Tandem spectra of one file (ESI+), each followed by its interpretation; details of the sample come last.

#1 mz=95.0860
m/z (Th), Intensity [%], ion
53.039, 3, C4H5+ (C3H6 lost)
55.055, 23, C4H7+ (C3H4 lost)
65.039, 3, C5H5+ (C2H6 lost)
67.055, 62, C5H7+ (C2H4 lost)
72.029, 1, 
80.063, 1, 
91.055, 2, 
93.070, 13, 
95.086, 100, precursor
Assignment: The ion is C7H11+. (p = 1.00). tR 500 s.
Possible structures for C7H12O [M+H-H2O]+ (probability): 2E,4Z-Heptadien-1-ol, CCC=CC=CCO: 0.13 | not listed: 0.87

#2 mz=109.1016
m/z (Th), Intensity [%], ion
53.039, 7, C4H5+ (C4H8 lost)
55.055, 9, C4H7+ (C4H6 lost)
65.039, 3, 
67.055, 92, C5H7+ (C3H6 lost)
67.936, 9, 
69.071, 4, C5H9+ (C3H4 lost)
79.055, 39, C6H7+ (C2H6 lost)
81.070, 78, C6H9+ (C2H4 lost)
107.086, 3, 
109.102, 100, precursor
Assignment: The ion is C8H13+. (p = 1.00). tR 501 s.

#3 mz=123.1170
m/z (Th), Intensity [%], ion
57.071, 6, C4H9+ (C5H6 lost)
67.055, 18, C5H7+ (C4H8 lost)
72.938, 17, 
79.055, 8, C6H7+ (C3H8 lost)
81.070, 100, C6H9+ (C3H6 lost)
82.014, 6, 
95.050, 14, 
95.086, 19, C7H11+ (C2H4 lost)
100.025, 8, 
123.117, 72, precursor
Assignment: The ion is C9H15+. (p = 1.00). tR 507 s.

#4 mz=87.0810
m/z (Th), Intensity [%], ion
53.003, 11, 
56.966, 3, 
58.961, 4, 
59.050, 3, 
69.071, 100, C5H9+ (H2O lost)
72.938, 63, 
73.949, 3, 
77.999, 4, 
87.081, 25, precursor
Assignment: The ion is C5H11O+. (p = 0.92). tR 510 s.
Possible structures for C5H10O [M+H]+ (probability): Cyclopentanol, OC1CCCC1: 0.18 | 2-methyl-3-buten-2-ol, C=CC(C)(C)O: 0.05 | 2-Methyltetrahydrofuran, CC1CCCO1: 0.05 | 3-Methyl-3-buten-2-ol, (R)-, C=C(C)C(C)O: 0.03 | not listed: 0.69

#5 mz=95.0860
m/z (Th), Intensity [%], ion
53.039, 3, 
55.055, 22, C4H7+ (C3H4 lost)
65.039, 3, C5H5+ (C2H6 lost)
67.055, 71, C5H7+ (C2H4 lost)
91.055, 1, 
93.070, 12, 
95.086, 100, precursor
Assignment: The ion is C7H11+. (p = 1.00). tR 510 s.
Possible structures for C7H12O [M+H-H2O]+ (probability): 2E,4Z-Heptadien-1-ol, CCC=CC=CCO: 0.13 | not listed: 0.87

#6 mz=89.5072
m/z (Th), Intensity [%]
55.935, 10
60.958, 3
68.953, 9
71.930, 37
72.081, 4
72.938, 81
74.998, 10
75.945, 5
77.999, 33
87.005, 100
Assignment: No annotation. tR 513 s.

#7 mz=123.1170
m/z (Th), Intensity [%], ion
57.071, 7, C4H9+ (C5H6 lost)
67.055, 18, C5H7+ (C4H8 lost)
72.938, 12, 
79.055, 10, C6H7+ (C3H8 lost)
81.070, 100, C6H9+ (C3H6 lost)
90.948, 7, 
95.050, 12, 
95.086, 16, C7H11+ (C2H4 lost)
100.025, 8, 
123.117, 69, precursor
Assignment: The ion is C9H15+. (p = 1.00). tR 518 s.

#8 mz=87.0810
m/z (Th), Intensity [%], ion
53.003, 10, 
58.961, 3, 
69.071, 100, C5H9+ (H2O lost)
72.938, 54, 
73.948, 2, 
87.081, 19, precursor
Assignment: The ion is C5H11O+. (p = 0.92). tR 520 s.
Possible structures for C5H10O [M+H]+ (probability): Cyclopentanol, OC1CCCC1: 0.18 | 2-methyl-3-buten-2-ol, C=CC(C)(C)O: 0.05 | 2-Methyltetrahydrofuran, CC1CCCO1: 0.05 | 3-Methyl-3-buten-2-ol, (R)-, C=C(C)C(C)O: 0.03 | not listed: 0.69

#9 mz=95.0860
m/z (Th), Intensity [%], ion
53.039, 3, C4H5+ (C3H6 lost)
55.055, 20, C4H7+ (C3H4 lost)
65.039, 3, C5H5+ (C2H6 lost)
67.055, 74, C5H7+ (C2H4 lost)
80.063, 2, 
93.070, 13, 
95.086, 100, precursor
Assignment: The ion is C7H11+. (p = 1.00). tR 521 s.
Possible structures for C7H12O [M+H-H2O]+ (probability): 2E,4Z-Heptadien-1-ol, CCC=CC=CCO: 0.13 | not listed: 0.87

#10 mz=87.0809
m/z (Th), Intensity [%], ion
53.003, 8, 
54.042, 3, 
56.965, 4, 
69.071, 100, C5H9+ (H2O lost)
72.938, 47, 
73.949, 5, 
77.999, 7, 
87.081, 21, precursor
Assignment: The ion is C5H11O+. (p = 0.92). tR 531 s.
Possible structures for C5H10O [M+H]+ (probability): Cyclopentanol, OC1CCCC1: 0.18 | 2-methyl-3-buten-2-ol, C=CC(C)(C)O: 0.05 | 2-Methyltetrahydrofuran, CC1CCCO1: 0.05 | 3-Methyl-3-buten-2-ol, (R)-, C=C(C)C(C)O: 0.03 | not listed: 0.69

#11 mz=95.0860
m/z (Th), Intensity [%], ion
53.039, 2, 
55.055, 26, C4H7+ (C3H4 lost)
65.039, 3, C5H5+ (C2H6 lost)
67.055, 72, C5H7+ (C2H4 lost)
91.055, 2, 
93.070, 11, 
95.086, 100, precursor
Assignment: The ion is C7H11+. (p = 1.00). tR 531 s.
Possible structures for C7H12O [M+H-H2O]+ (probability): 2E,4Z-Heptadien-1-ol, CCC=CC=CCO: 0.13 | not listed: 0.87

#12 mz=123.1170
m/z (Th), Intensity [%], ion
67.055, 21, C5H7+ (C4H8 lost)
72.938, 19, 
79.055, 10, C6H7+ (C3H8 lost)
81.070, 100, C6H9+ (C3H6 lost)
82.014, 8, 
90.948, 10, 
95.050, 15, 
95.086, 21, C7H11+ (C2H4 lost)
100.025, 12, 
123.117, 82, precursor
Assignment: The ion is C9H15+. (p = 1.00). tR 536 s.

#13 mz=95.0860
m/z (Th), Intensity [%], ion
53.039, 4, C4H5+ (C3H6 lost)
55.055, 21, C4H7+ (C3H4 lost)
65.039, 3, 
67.055, 70, C5H7+ (C2H4 lost)
91.055, 2, 
93.070, 14, 
95.086, 100, precursor
Assignment: The ion is C7H11+. (p = 1.00). tR 542 s.
Possible structures for C7H12O [M+H-H2O]+ (probability): 2E,4Z-Heptadien-1-ol, CCC=CC=CCO: 0.13 | not listed: 0.87

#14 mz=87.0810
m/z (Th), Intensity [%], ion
53.003, 10, 
58.962, 4, 
69.071, 100, C5H9+ (H2O lost)
72.938, 56, 
77.999, 5, 
87.081, 26, precursor
Assignment: The ion is C5H11O+. (p = 0.92). tR 542 s.
Possible structures for C5H10O [M+H]+ (probability): Cyclopentanol, OC1CCCC1: 0.18 | 2-methyl-3-buten-2-ol, C=CC(C)(C)O: 0.05 | 2-Methyltetrahydrofuran, CC1CCCO1: 0.05 | 3-Methyl-3-buten-2-ol, (R)-, C=C(C)C(C)O: 0.03 | not listed: 0.69

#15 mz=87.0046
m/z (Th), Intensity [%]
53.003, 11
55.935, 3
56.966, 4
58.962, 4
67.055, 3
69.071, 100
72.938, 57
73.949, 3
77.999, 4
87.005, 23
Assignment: Unassigned. tR 543 s.

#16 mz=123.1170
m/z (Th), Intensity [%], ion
57.071, 7, C4H9+ (C5H6 lost)
67.055, 19, C5H7+ (C4H8 lost)
72.938, 16, 
79.055, 9, C6H7+ (C3H8 lost)
81.070, 100, C6H9+ (C3H6 lost)
82.014, 8, 
95.050, 15, 
95.086, 21, C7H11+ (C2H4 lost)
100.025, 10, 
123.117, 69, precursor
Assignment: The ion is C9H15+. (p = 1.00). tR 548 s.

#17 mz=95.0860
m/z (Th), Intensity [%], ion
53.039, 3, 
55.055, 22, C4H7+ (C3H4 lost)
65.039, 3, C5H5+ (C2H6 lost)
67.055, 70, C5H7+ (C2H4 lost)
93.070, 12, 
95.086, 100, precursor
Assignment: The ion is C7H11+. (p = 1.00). tR 552 s.
Possible structures for C7H12O [M+H-H2O]+ (probability): 2E,4Z-Heptadien-1-ol, CCC=CC=CCO: 0.13 | not listed: 0.87

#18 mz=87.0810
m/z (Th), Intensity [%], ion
53.003, 13, 
55.935, 4, 
58.961, 3, 
59.934, 2, 
69.071, 100, C5H9+ (H2O lost)
72.938, 47, 
74.998, 4, 
77.999, 7, 
87.081, 25, precursor
Assignment: The ion is C5H11O+. (p = 0.92). tR 553 s.
Possible structures for C5H10O [M+H]+ (probability): Cyclopentanol, OC1CCCC1: 0.18 | 2-methyl-3-buten-2-ol, C=CC(C)(C)O: 0.05 | 2-Methyltetrahydrofuran, CC1CCCO1: 0.05 | 3-Methyl-3-buten-2-ol, (R)-, C=C(C)C(C)O: 0.03 | not listed: 0.69

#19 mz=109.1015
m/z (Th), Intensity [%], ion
55.055, 6, C4H7+ (C4H6 lost)
67.055, 81, C5H7+ (C3H6 lost)
67.935, 8, 
69.071, 3, C5H9+ (C3H4 lost)
79.055, 8, C6H7+ (C2H6 lost)
81.070, 36, C6H9+ (C2H4 lost)
86.007, 3, 
91.055, 3, 
107.086, 5, 
109.102, 100, precursor
Assignment: The ion is C8H13+. May be an in-source fragment. (p = 1.00). tR 554 s.

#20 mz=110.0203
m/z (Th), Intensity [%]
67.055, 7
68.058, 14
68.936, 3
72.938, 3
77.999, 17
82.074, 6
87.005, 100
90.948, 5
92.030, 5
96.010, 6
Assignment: Not annotated. tR 554 s.

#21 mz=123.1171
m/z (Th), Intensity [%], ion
57.071, 7, C4H9+ (C5H6 lost)
67.055, 18, C5H7+ (C4H8 lost)
72.938, 17, 
79.055, 26, C6H7+ (C3H8 lost)
81.071, 100, C6H9+ (C3H6 lost)
90.948, 8, 
95.050, 15, 
95.086, 24, C7H11+ (C2H4 lost)
100.025, 11, 
123.117, 77, precursor
Assignment: The ion is C9H15+. (p = 1.00). tR 558 s.

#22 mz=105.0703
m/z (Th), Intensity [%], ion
53.039, 6, C4H5+ (C4H4 lost)
79.055, 21, C6H7+ (C2H2 lost)
86.958, 2, 
95.049, 4, 
103.055, 14, 
105.070, 100, precursor
Assignment: The ion is C8H9+. (p = 1.00). tR 561 s.

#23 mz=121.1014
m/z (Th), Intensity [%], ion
53.039, 6, C4H5+ (C5H8 lost)
55.055, 8, C4H7+ (C5H6 lost)
67.055, 6, C5H7+ (C4H6 lost)
79.055, 41, C6H7+ (C3H6 lost)
91.055, 19, C7H7+ (C2H6 lost)
93.070, 100, C7H9+ (C2H4 lost)
103.055, 4, 
105.070, 26, C8H9+ (CH4 lost)
119.086, 4, 
121.101, 66, precursor
Assignment: The ion is C9H13+. (p = 1.00). tR 562 s.

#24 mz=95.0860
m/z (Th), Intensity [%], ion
53.039, 3, C4H5+ (C3H6 lost)
55.055, 21, C4H7+ (C3H4 lost)
65.039, 3, C5H5+ (C2H6 lost)
67.055, 70, C5H7+ (C2H4 lost)
91.055, 2, 
93.070, 13, 
95.086, 100, precursor
Assignment: The ion is C7H11+. (p = 1.00). tR 563 s.
Possible structures for C7H12O [M+H-H2O]+ (probability): 2E,4Z-Heptadien-1-ol, CCC=CC=CCO: 0.13 | not listed: 0.87

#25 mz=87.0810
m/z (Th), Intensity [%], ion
53.003, 9, 
56.966, 3, 
58.961, 3, 
67.055, 3, 
69.071, 100, C5H9+ (H2O lost)
72.938, 49, 
77.999, 4, 
85.007, 3, 
87.081, 23, precursor
Assignment: The ion is C5H11O+. (p = 0.92). tR 565 s.
Possible structures for C5H10O [M+H]+ (probability): Cyclopentanol, OC1CCCC1: 0.18 | 2-methyl-3-buten-2-ol, C=CC(C)(C)O: 0.05 | 2-Methyltetrahydrofuran, CC1CCCO1: 0.05 | 3-Methyl-3-buten-2-ol, (R)-, C=C(C)C(C)O: 0.03 | not listed: 0.69

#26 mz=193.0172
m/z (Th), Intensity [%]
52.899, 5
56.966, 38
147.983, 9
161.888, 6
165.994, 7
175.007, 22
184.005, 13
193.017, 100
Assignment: No confident match or formula. tR 565 s.

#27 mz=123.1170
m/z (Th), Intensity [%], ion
57.071, 6, C4H9+ (C5H6 lost)
67.055, 17, C5H7+ (C4H8 lost)
72.938, 11, 
79.055, 8, C6H7+ (C3H8 lost)
81.071, 100, C6H9+ (C3H6 lost)
90.948, 7, 
95.050, 10, 
95.086, 22, C7H11+ (C2H4 lost)
100.025, 7, 
123.117, 60, precursor
Assignment: The ion is C9H15+. (p = 1.00). tR 568 s.

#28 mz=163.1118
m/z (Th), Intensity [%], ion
69.034, 20, C4H5O+ (C7H10 lost)
81.070, 5, C6H9+ (C5H6O lost)
93.070, 16, C7H9+ (C4H6O lost)
105.070, 6, C8H9+ (C3H6O lost)
107.086, 12, C8H11+ (C3H4O lost)
119.086, 12, C9H11+ (C2H4O lost)
121.102, 14, C9H13+ (C2H2O lost)
135.117, 10, C10H15+ (CO lost)
145.101, 29, C11H13+ (H2O lost)
163.112, 100, precursor
Assignment: The ion is C11H15O+. (p = 1.00). tR 569 s.
Possible structures for C11H16O2 [M+H-H2O]+ (probability): Dihydroactinidiolide, CC1(C)CCCC2(C)OC(=O)C=C12: 0.23 | not listed: 0.77

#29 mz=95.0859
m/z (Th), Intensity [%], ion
53.039, 3, C4H5+ (C3H6 lost)
55.055, 25, C4H7+ (C3H4 lost)
65.039, 3, 
67.055, 72, C5H7+ (C2H4 lost)
72.029, 2, 
91.055, 2, 
93.070, 14, 
95.086, 100, precursor
Assignment: The ion is C7H11+. (p = 1.00). tR 573 s.
Possible structures for C7H12O [M+H-H2O]+ (probability): 2E,4Z-Heptadien-1-ol, CCC=CC=CCO: 0.13 | not listed: 0.87

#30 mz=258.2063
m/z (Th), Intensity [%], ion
62.061, 100, C2H8NO+ (C12H20O2 lost)
81.071, 5, C6H9+ (C8H19NO3 lost)
83.086, 4, C6H11+ (C8H17NO3 lost)
95.086, 14, C7H11+ (C7H17NO3 lost)
151.148, 6, C11H19+ (C3H9NO3 lost)
161.133, 4, C12H17+ (C2H11NO3 lost)
215.164, 10, 
240.196, 39, C14H26NO2+ (H2O lost)
241.180, 18, 
258.207, 4, precursor
Assignment: Likely formula C14H27NO3 ([M+H]+, ion C14H28NO3+). Likely class: Organonitrogen compounds. (p = 0.99). tR 576 s.
Possible structures for C14H27NO3 [M+H]+ (probability): CCC(=O)CCCCCCCCC(=O)NCCO (in silico): 0.15 | CC(=O)CCCCCCCCCC(=O)NCCO (in silico): 0.04 | not listed: 0.81

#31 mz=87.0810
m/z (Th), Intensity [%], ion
53.003, 11, 
59.050, 4, 
62.011, 3, 
69.071, 100, C5H9+ (H2O lost)
72.938, 57, 
77.999, 5, 
87.081, 18, precursor
Assignment: The ion is C5H11O+. (p = 0.92). tR 576 s.
Possible structures for C5H10O [M+H]+ (probability): Cyclopentanol, OC1CCCC1: 0.18 | 2-methyl-3-buten-2-ol, C=CC(C)(C)O: 0.05 | 2-Methyltetrahydrofuran, CC1CCCO1: 0.05 | 3-Methyl-3-buten-2-ol, (R)-, C=C(C)C(C)O: 0.03 | not listed: 0.69

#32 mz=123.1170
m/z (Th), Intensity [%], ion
57.071, 7, C4H9+ (C5H6 lost)
67.055, 16, C5H7+ (C4H8 lost)
72.938, 7, 
79.055, 8, C6H7+ (C3H8 lost)
81.070, 100, C6H9+ (C3H6 lost)
82.014, 5, 
95.050, 10, 
95.086, 18, C7H11+ (C2H4 lost)
100.025, 11, 
123.117, 66, precursor
Assignment: The ion is C9H15+. (p = 1.00). tR 579 s.

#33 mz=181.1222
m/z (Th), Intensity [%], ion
57.034, 70, C3H5O+ (C8H12O lost)
93.070, 24, C7H9+ (C4H8O2 lost)
107.086, 30, C8H11+ (C3H6O2 lost)
109.065, 64, C7H9O+ (C4H8O lost)
119.086, 20, C9H11+ (C2H6O2 lost)
121.102, 89, C9H13+ (C2H4O2 lost)
135.117, 34, C10H15+ (CH2O2 lost)
145.102, 21, C11H13+ (2 H2O lost)
163.112, 100, C11H15O+ (H2O lost)
181.122, 46, precursor
Assignment: The ion is C11H17O2+. This ion alone may not settle the call. (p = 0.96). tR 581 s.

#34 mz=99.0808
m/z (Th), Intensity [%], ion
53.039, 4, C4H5+ (C2H6O lost)
55.055, 14, C4H7+ (C2H4O lost)
56.966, 9, 
57.034, 4, C3H5O+ (C3H6 lost)
57.936, 7, 
79.055, 30, 
81.070, 100, C6H9+ (H2O lost)
87.005, 8, 
88.005, 10, 
99.081, 33, precursor
Assignment: The ion is C6H11O+. May be an in-source fragment. (p = 1.00). tR 583 s.

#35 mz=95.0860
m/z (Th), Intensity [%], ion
53.039, 3, C4H5+ (C3H6 lost)
55.055, 24, C4H7+ (C3H4 lost)
65.039, 3, C5H5+ (C2H6 lost)
67.055, 70, C5H7+ (C2H4 lost)
80.063, 1, 
93.070, 11, 
95.086, 100, precursor
Assignment: The ion is C7H11+. (p = 1.00). tR 583 s.
Possible structures for C7H12O [M+H-H2O]+ (probability): 2E,4Z-Heptadien-1-ol, CCC=CC=CCO: 0.13 | not listed: 0.87

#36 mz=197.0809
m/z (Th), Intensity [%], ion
109.065, 4, C7H9O+ (C3H4O3 lost)
123.081, 6, C8H11O+ (C2H2O3 lost)
136.052, 3, C8H8O2+•
137.060, 8, C8H9O2+ (C2H4O2 lost)
151.076, 33, C9H11O2+ (CH2O2 lost)
154.063, 32, C8H10O3+•
164.047, 3, 
169.086, 30, C9H13O3+ (CO lost)
182.058, 22, C9H10O4+•
197.081, 100, precursor
Assignment: Likely formula C10H12O4 ([M+H]+, ion C10H13O4+). (p = 0.98). tR 586 s.
Possible structures for C10H12O4 [M+H]+ (probability): 2,6-dimethoxy-3,5-dimethylcyclohexa-2,5-diene-1,4-dione, COC1=C(C)C(=O)C(C)=C(OC)C1=O: 0.07 | Aurantiogliocladin, COC1=C(OC)C(=O)C(C)=C(C)C1=O: 0.05 | 4,5-dimethoxy-3,6-dimethylcyclohexa-3,5-diene-1,2-dione, COC1=C(C)C(=O)C(=O)C(C)=C1OC: 0.04 | not listed: 0.84

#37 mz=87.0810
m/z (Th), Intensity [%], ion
53.003, 9, 
61.010, 3, 
69.071, 100, C5H9+ (H2O lost)
72.938, 46, 
77.999, 3, 
87.081, 19, precursor
Assignment: The ion is C5H11O+. (p = 0.92). tR 588 s.
Possible structures for C5H10O [M+H]+ (probability): Cyclopentanol, OC1CCCC1: 0.18 | 2-methyl-3-buten-2-ol, C=CC(C)(C)O: 0.05 | 2-Methyltetrahydrofuran, CC1CCCO1: 0.05 | 3-Methyl-3-buten-2-ol, (R)-, C=C(C)C(C)O: 0.03 | not listed: 0.69

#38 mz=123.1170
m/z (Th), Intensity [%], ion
67.055, 21, C5H7+ (C4H8 lost)
72.938, 11, 
79.055, 8, C6H7+ (C3H8 lost)
81.070, 100, C6H9+ (C3H6 lost)
82.014, 8, 
90.948, 8, 
95.050, 10, 
95.086, 25, C7H11+ (C2H4 lost)
100.025, 14, 
123.117, 66, precursor
Assignment: The ion is C9H15+. (p = 1.00). tR 590 s.

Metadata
Species: Caenorhabditis elegans
Mass spectrometer: Q Exactive HF
Sample metadata: material: worm body (endo-metabolome); method: MS2 acquisition: top5; genotype: glo-1 null mutant
Data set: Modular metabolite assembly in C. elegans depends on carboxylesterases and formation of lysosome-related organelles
